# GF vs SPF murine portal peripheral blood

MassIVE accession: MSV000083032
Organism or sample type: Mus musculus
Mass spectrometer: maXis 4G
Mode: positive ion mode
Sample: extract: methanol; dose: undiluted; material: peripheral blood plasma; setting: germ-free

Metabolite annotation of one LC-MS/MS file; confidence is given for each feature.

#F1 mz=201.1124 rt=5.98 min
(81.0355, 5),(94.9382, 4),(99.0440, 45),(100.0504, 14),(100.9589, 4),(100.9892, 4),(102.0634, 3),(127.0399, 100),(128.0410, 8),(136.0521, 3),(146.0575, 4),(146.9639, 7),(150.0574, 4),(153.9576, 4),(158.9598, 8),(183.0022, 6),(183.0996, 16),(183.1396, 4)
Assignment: Composition C10H17O4+; not identified further. Another ion of the same compound would help confirm this.
Fragment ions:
- m/z 99.0440 C5H7O2+
- m/z 127.0399 C6H7O3+ loss of C4H10O

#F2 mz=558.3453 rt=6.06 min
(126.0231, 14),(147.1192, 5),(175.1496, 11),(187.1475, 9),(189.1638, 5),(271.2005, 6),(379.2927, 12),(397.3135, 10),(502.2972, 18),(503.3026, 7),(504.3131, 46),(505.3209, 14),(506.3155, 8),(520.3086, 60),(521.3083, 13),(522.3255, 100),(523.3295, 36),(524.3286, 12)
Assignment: Likely formula C29H51NO7S ([M+H]+, ion C29H52NO7S+). Likely class: Steroids and steroid derivatives.
Fragment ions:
- m/z 126.0231 C2H8NO3S+
- m/z 175.1496 C13H19+
- m/z 189.1638 C14H21+
- m/z 502.2972 C26H46O7S+•
- m/z 505.3209 C26H49O7S+ loss of C3H3N
- m/z 522.3255 C29H48NO5S+ loss of 2 H2O

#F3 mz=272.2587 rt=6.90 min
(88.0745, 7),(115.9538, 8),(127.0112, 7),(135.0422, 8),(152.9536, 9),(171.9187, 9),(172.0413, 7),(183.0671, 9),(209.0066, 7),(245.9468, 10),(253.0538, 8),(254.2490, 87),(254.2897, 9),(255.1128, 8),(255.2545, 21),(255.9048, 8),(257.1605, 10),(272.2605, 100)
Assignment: Composition C16H34NO2+; not identified further.
Fragment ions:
- m/z 254.2490 C16H32NO+ loss of H2O
- m/z 272.2605 C16H34NO2+ (precursor)

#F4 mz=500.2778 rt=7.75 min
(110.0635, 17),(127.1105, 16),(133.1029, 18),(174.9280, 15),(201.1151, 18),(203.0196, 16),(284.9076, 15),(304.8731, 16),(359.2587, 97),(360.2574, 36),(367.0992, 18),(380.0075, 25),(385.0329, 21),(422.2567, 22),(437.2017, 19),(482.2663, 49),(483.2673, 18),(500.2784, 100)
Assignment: lysophosphatidylethanolamine; LPE 20:5; C25H42NO7P; [M+H]+. Double-bond position and branching are not determined.
Fragment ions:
- m/z 201.1151 C13H15NO+•
- m/z 359.2587 C23H35O3+
- m/z 482.2663 C25H41NO6P+ loss of H2O
- m/z 500.2784 C25H43NO7P+ (precursor)

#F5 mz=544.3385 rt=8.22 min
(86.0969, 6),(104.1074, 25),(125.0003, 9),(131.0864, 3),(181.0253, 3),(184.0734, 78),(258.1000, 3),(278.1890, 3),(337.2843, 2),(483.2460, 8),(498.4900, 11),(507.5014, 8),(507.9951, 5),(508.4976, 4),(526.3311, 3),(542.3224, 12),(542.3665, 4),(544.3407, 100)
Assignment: Lipid: LPC 20:4 (C28H50NO7P, [M+H]+).
Fragment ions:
- m/z 86.0969 C5H12N+
- m/z 104.1074 C5H14NO+
- m/z 125.0003 C2H6O4P+
- m/z 131.0864 C10H11+
- m/z 184.0734 C5H15NO4P+
- m/z 526.3311 C28H49NO6P+ loss of H2O
- m/z 544.3407 C28H51NO7P+ (precursor)

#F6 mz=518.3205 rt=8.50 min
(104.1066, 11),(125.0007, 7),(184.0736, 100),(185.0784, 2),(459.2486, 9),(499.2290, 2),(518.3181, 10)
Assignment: Composition C24H50NNaO7P+; not identified further. Likely class: Glycerophospholipids.
Fragment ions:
- m/z 104.1066 C5H14NO+
- m/z 459.2486 C21H41NaO7P+ loss of C3H9N

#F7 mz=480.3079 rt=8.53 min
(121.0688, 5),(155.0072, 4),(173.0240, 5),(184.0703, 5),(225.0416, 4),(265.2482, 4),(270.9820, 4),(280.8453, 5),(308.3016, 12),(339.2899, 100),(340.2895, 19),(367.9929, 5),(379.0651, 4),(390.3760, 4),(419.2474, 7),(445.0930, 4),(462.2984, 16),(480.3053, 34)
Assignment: lysophosphatidylethanolamine; LPE 18:1; C23H46NO7P; [M+H]+.
Fragment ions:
- m/z 339.2899 C21H39O3+
- m/z 462.2984 C23H45NO6P+ loss of H2O
- m/z 480.3053 C23H47NO7P+ (precursor)

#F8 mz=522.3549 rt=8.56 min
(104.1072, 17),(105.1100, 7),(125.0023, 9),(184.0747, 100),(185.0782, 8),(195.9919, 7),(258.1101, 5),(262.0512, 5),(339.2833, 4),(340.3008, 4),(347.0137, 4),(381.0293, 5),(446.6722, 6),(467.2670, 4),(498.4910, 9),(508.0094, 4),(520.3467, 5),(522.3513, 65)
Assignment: Lipid: LPC 18:1 (C26H52NO7P, [M+H]+).
Fragment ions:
- m/z 104.1072 C5H14NO+
- m/z 184.0747 C5H15NO4P+
- m/z 258.1101 C8H21NO6P+
- m/z 340.3008 C24H38N+

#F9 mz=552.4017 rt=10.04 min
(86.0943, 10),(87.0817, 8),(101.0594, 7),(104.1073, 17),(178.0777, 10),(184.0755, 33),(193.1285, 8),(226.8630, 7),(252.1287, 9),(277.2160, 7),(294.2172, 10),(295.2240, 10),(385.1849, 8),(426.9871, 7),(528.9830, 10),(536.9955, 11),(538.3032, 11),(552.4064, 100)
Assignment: Fragments are those of a lysophosphatidylcholine. Mass fits LPC 20:0, C28H58NO7P, as [M+H]+.
Fragment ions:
- m/z 87.0817 C5H11O+
- m/z 101.0594 C5H9O2+
- m/z 104.1073 C5H14NO+
- m/z 178.0777 C14H10+•
- m/z 277.2160 C18H29O2+
- m/z 552.4064 C28H59NO7P+ (precursor)

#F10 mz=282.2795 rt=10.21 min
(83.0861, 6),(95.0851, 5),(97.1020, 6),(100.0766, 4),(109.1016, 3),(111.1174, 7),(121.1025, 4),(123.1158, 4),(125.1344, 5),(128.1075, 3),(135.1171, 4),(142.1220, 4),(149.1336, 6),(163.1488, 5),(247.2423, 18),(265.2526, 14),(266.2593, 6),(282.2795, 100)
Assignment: Composition C18H36NO+; not identified further.
Fragment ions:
- m/z 83.0861 C6H11+
- m/z 95.0851 C7H11+
- m/z 97.1020 C7H13+
- m/z 100.0766 C5H10NO+
- m/z 109.1016 C8H13+
- m/z 111.1174 C8H15+
- m/z 121.1025 C9H13+
- m/z 128.1075 C7H14NO+
- m/z 135.1171 C10H15+
- m/z 149.1336 C11H17+
- m/z 247.2423 C18H31+ loss of H2O + NH3
- m/z 265.2526 C18H33O+ loss of NH3
- m/z 282.2795 C18H36NO+ (precursor)

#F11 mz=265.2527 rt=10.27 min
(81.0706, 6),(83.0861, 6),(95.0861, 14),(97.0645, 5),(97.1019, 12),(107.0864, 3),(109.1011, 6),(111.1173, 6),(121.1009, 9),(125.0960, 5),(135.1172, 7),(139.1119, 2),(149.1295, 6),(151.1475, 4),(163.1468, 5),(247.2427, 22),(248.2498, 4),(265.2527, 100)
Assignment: Composition C18H33O+; not identified further. Likely class: Fatty Acyls.
Fragment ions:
- m/z 81.0706 C6H9+
- m/z 83.0861 C6H11+
- m/z 95.0861 C7H11+
- m/z 97.0645 C6H9O+
- m/z 97.1019 C7H13+
- m/z 107.0864 C8H11+
- m/z 109.1011 C8H13+
- m/z 111.1173 C8H15+
- m/z 121.1009 C9H13+
- m/z 125.0960 C8H13O+
- m/z 135.1172 C10H15+
- m/z 139.1119 C9H15O+
- m/z 247.2427 C18H31+ loss of H2O
- m/z 265.2527 C18H33O+ (precursor)

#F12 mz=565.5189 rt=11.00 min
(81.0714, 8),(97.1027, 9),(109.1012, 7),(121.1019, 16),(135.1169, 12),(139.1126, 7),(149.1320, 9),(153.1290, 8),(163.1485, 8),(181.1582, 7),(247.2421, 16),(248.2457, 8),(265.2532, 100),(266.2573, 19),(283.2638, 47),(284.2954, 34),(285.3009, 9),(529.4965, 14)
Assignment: Composition C36H69O4+; not identified further.
Fragment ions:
- m/z 109.1012 C8H13+
- m/z 121.1019 C9H13+
- m/z 135.1169 C10H15+
- m/z 139.1126 C9H15O+
- m/z 153.1290 C10H17O+
- m/z 163.1485 C12H19+
- m/z 247.2421 C18H31+
- m/z 265.2532 C18H33O+
- m/z 283.2638 C18H35O2+

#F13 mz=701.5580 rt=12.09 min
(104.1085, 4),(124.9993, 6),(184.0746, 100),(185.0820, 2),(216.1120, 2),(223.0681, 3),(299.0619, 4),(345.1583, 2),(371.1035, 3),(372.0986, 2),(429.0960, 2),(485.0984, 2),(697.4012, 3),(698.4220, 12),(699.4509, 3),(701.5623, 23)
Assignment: [M+H]+ of SM 34:2;O2, C39H77N2O6P (rule-based lipid annotation).
Fragment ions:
- m/z 124.9993 C4HN2O3+
- m/z 184.0746 C5H15NO4P+
- m/z 701.5623 C39H78N2O6P+ (precursor)

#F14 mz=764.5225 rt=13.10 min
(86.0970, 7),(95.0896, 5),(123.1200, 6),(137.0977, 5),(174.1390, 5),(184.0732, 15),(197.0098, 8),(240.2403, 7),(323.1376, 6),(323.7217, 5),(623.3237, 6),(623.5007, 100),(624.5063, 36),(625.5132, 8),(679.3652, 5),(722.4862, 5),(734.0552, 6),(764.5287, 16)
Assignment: Composition C43H75NO8P+; not identified further. Likely class: Glycerophospholipids.
Fragment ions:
- m/z 86.0970 C5H12N+
- m/z 137.0977 C9H13O+
- m/z 184.0732 C5H15NO4P+
- m/z 764.5287 C43H75NO8P+ (precursor)

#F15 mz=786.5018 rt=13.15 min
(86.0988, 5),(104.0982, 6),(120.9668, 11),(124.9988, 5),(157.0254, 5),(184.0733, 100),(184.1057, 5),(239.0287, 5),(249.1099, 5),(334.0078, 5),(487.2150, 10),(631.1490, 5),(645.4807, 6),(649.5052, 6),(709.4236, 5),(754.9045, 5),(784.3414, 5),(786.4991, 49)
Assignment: Composition C43H74NNaO8P+; not identified further. Likely class: Glycerophospholipids. Another ion of the same compound would help confirm this.
Fragment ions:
- m/z 249.1099 C12H18NaO4+
- m/z 786.4991 C43H74NNaO8P+ (precursor)
